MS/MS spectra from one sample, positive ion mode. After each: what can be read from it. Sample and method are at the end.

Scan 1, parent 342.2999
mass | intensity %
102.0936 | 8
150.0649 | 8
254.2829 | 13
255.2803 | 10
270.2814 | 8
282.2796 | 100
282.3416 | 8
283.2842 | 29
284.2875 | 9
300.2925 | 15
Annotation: Composition C20H40NO3+; not identified further. RT = 7.4 min.
Assigned peaks: 282.2796: C18H36NO+ (C2H4O2 lost) | 254.2829: C17H36N+ (C3H4O3 lost)

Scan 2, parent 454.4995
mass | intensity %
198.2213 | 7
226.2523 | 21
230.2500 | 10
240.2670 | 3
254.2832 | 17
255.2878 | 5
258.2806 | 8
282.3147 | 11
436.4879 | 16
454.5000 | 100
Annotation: Ion C30H64NO+, likely [M+H]+ of C30H63NO; structure open. RT = 13.0 min.
Assigned peaks: 454.5000: C30H64NO+ (precursor) | 436.4879: C30H62N+ (H2O lost) | 282.3147: C19H40N+ | 258.2806: C16H36NO+ | 254.2832: C17H36N+ | 240.2670: C16H34N+ | 226.2523: C15H32N+ | 198.2213: C13H28N+
Ranked candidates for C30H63NO [M+H]+: N-tetradecylhexadecan-1-amine oxide, CCCCCCCCCCCCCCCC[NH+]([O-])CCCCCCCCCCCCCC (27%) | CCCCCCCCCCCCCCCCCC[NH+]([O-])CCCCCCCCCCCC (in silico) (3%) | not listed (70%)

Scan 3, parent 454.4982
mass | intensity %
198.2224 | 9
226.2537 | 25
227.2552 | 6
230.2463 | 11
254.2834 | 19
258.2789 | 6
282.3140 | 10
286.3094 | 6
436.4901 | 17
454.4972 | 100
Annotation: Ion C30H64NO+, likely [M+H]+ of C30H63NO; structure open. Class: Organonitrogen compounds. RT = 12.5 min.
Assigned peaks: 454.4972: C30H64NO+ (precursor) | 436.4901: C30H62N+ (H2O lost) | 286.3094: C18H40NO+ | 282.3140: C19H40N+ | 258.2789: C16H36NO+ | 254.2834: C17H36N+ | 230.2463: C14H32NO+ | 226.2537: C15H32N+ | 198.2224: C13H28N+
Ranked candidates for C30H63NO [M+H]+: N-tetradecylhexadecan-1-amine oxide, CCCCCCCCCCCCCCCC[NH+]([O-])CCCCCCCCCCCCCC (27%) | CCCCCCCCCCCCCCCCCC[NH+]([O-])CCCCCCCCCCCC (in silico) (3%) | not listed (70%)

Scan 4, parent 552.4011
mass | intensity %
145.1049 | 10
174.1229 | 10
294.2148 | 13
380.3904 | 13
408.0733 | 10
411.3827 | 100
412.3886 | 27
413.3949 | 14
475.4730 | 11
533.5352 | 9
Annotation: Tentative composition C28H59NO7P+. RT = 8.5 min.
Assigned peaks: 411.3827: C26H51O3+ | 380.3904: C25H50NO+

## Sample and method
Study organism: Pseudomonas aeruginosa group
Acquired on: maXis
Study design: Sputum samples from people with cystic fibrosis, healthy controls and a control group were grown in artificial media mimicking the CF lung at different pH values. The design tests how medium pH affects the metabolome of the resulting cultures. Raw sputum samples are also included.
This injection: material: sputum culture in artificial CF medium; setting: pH 7.5; health: cystic fibrosis
Project: WinCF pH Experiments
Accession: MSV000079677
